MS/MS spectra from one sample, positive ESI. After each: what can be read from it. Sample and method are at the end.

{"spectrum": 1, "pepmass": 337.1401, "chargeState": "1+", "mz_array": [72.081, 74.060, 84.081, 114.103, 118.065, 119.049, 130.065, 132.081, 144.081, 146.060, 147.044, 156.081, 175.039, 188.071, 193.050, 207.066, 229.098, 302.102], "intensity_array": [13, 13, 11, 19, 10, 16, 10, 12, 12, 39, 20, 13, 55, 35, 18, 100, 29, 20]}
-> C16H21N2O6+; most likely C16H20N2O6 as [M+H]+. No structure assigned. Estimated probability 0.96. Eluted at 464 s.
Assigned peaks: 72.081 = C4H10N+; 74.060 = C3H8NO+; 84.081 = C5H10N+; 118.065 = C8H8N+; 119.049 = C8H7O+; 130.065 = C9H8N+; 132.081 = C9H10N+; 144.081 = C10H10N+ loss of C6H11NO6; 146.060 = C9H8NO+ loss of C7H13NO5; 147.044 = C9H7O2+ loss of C7H14N2O4; 156.081 = C11H10N+ loss of C5H11NO6; 175.039 = C10H7O3+ loss of C6H14N2O3; 188.071 = C11H10NO2+ loss of C5H11NO4; 193.050 = C10H9O4+ loss of C6H12N2O2; 207.066 = C11H11O4+ loss of C5H10N2O2; 229.098 = C13H13N2O2+ loss of C3H8O4; 302.102 = C16H16NO5+ loss of H2O + NH3

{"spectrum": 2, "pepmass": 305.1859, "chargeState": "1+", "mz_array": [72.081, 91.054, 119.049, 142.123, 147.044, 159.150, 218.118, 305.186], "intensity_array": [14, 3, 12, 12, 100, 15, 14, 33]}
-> C17H25N2O3+; most likely C17H24N2O3 as [M+H]+. No structure assigned. Estimated probability 0.86. Eluted at 464 s.
Assigned peaks: 72.081 = C4H10N+; 119.049 = C8H7O+ loss of C9H18N2O2; 142.123 = C8H16NO+ loss of C9H9NO2; 147.044 = C9H7O2+ loss of C8H18N2O; 159.150 = C8H19N2O+ loss of C9H6O2; 218.118 = C13H16NO2+ loss of C4H9NO; 305.186 = C17H25N2O3+ precursor

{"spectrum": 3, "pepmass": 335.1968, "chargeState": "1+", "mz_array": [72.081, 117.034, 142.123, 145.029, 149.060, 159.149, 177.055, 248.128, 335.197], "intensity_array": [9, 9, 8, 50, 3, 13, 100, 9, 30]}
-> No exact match. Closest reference: Feruloylputrescine, COc1cc(C=CC(=O)NCCCCN)ccc1O ([M+H]+ 265.1547), shifted by +70.0419 (+C4H6O). Likely C18H26N2O4, observed as [M+H]+. Treat the relationship as a lead only. Eluted at 468 s.
Assigned peaks: 72.081 = C4H10N+; 117.034 = C8H5O+; 142.123 = C8H16NO+ loss of C10H11NO3; 145.029 = C9H5O2+ loss of C9H22N2O2; 149.060 = C9H9O2+ loss of C9H18N2O2; 159.149 = C8H19N2O+ loss of C10H8O3; 177.055 = C10H9O3+ loss of C8H18N2O; 248.128 = C14H18NO3+ loss of C4H9NO; 335.197 = C18H27N2O4+ precursor

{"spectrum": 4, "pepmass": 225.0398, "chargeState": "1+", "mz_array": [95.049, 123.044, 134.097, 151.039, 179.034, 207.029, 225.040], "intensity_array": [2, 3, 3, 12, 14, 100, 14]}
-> C10H9O6+; most likely C10H8O6 as [M+H]+. No structure assigned. Estimated probability 0.97. Eluted at 464 s.
Assigned peaks: 151.039 = C8H7O3+ loss of C2H2O3; 179.034 = C9H7O4+ loss of CH2O2; 207.029 = C10H7O5+ loss of H2O; 225.040 = C10H9O6+ precursor

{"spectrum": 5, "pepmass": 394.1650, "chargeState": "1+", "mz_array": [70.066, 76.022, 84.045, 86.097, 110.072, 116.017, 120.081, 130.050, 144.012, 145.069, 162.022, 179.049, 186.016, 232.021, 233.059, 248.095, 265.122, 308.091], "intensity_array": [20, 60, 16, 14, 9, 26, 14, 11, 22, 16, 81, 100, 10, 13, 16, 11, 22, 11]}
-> C15H28N3O7S+; most likely C15H27N3O7S as [M+H]+. No structure assigned. Class: Carboxylic acids and derivatives. Estimated probability 0.99. Eluted at 459 s.
Ranked candidates for C15H27N3O7S [M+H]+: CC(C)(CCO)SCC(NC(=O)CCC(N)C(=O)O)C(=O)NCC(=O)O 0.14; other 0.86
Assigned peaks: 70.066 = C4H8N+; 76.022 = C2H6NS+; 84.045 = C4H6NO+; 86.097 = C5H12N+; 110.072 = C5H8N3+; 116.017 = C4H6NOS+; 120.081 = C8H10N+; 130.050 = C5H8NO3+; 144.012 = C5H6NO2S+; 145.069 = C7H13OS+; 162.022 = C5H8NO3S+; 186.016 = C5H4N3O5+; 232.021 = C6H6N3O7+ loss of C9H22S; 233.059 = C8H13N2O4S+ loss of C7H15NO3; 248.095 = C10H18NO4S+ loss of C5H10N2O3; 265.122 = C10H21N2O4S+ loss of C5H7NO3; 308.091 = C10H18N3O6S+ loss of C5H10O

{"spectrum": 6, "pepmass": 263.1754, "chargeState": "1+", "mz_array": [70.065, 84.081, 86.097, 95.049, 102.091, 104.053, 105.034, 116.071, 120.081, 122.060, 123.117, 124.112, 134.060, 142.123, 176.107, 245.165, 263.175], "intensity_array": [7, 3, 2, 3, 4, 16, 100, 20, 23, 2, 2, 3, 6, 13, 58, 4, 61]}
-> Composition C15H23N2O2+; not identified further. Class: Benzene and substituted derivatives. Estimated probability 0.96. Eluted at 460 s.
Assigned peaks: 70.065 = C4H8N+ loss of C11H15NO2; 102.091 = C5H12NO+ loss of C10H11NO; 105.034 = C7H5O+ loss of C8H18N2O; 116.071 = C5H10NO2+ loss of C10H13N; 120.081 = C8H10N+ loss of C7H13NO2; 134.060 = C8H8NO+ loss of C7H15NO; 142.123 = C8H16NO+ loss of C7H7NO; 176.107 = C11H14NO+ loss of C4H9NO; 245.165 = C15H21N2O+ loss of H2O; 263.175 = C15H23N2O2+ precursor

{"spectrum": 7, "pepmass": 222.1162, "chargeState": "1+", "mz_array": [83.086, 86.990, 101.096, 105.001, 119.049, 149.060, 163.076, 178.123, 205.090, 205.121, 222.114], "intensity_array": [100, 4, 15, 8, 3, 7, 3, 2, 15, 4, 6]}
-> Composition C9H20NO3S+; not identified further. Class: Carboxylic acids and derivatives. Estimated probability 0.98. Eluted at 461 s.
Assigned peaks: 83.086 = C6H11+ loss of C3H9NO3S; 101.096 = C6H13O+ loss of C3H7NO2S; 105.001 = C3H5O2S+ loss of C6H15NO; 205.090 = C9H17O3S+ loss of NH3; 222.114 = C9H20NO3S+ precursor

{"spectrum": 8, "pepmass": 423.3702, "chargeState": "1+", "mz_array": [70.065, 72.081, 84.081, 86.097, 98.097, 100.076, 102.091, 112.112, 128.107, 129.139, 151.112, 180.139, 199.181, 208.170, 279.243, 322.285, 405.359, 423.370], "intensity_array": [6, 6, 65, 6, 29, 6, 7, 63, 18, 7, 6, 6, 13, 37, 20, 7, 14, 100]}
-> Best ion formula, uncertain: C24H47N4O2+. Estimated probability 0.76. Eluted at 469 s.
Ranked candidates for C24H46N4O2 [M+H]+: CCCCCC=CC=CC(=O)NCCCNCCCCNCCCNC(=O)CCC (in silico) 0.10; other 0.90
Assigned peaks: 70.065 = C4H8N+; 72.081 = C4H10N+; 84.081 = C5H10N+; 86.097 = C5H12N+; 98.097 = C6H12N+; 100.076 = C5H10NO+; 102.091 = C5H12NO+; 112.112 = C7H14N+; 128.107 = C7H14NO+; 129.139 = C7H17N2+; 151.112 = C10H15O+; 180.139 = C11H18NO+; 199.181 = C11H23N2O+; 208.170 = C13H22NO+; 279.243 = C17H31N2O+ loss of C7H16N2O; 322.285 = C19H36N3O+ loss of C5H11NO; 405.359 = C24H45N4O+ loss of H2O; 423.370 = C24H47N4O2+ precursor

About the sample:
Organism or sample type: Solanum lycopersicum
MS platform: Q Exactive
Extract: methanol-water (1:1)
Material: Core
Method: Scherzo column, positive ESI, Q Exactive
Dataset: Tomato Endophyte Positive Mode
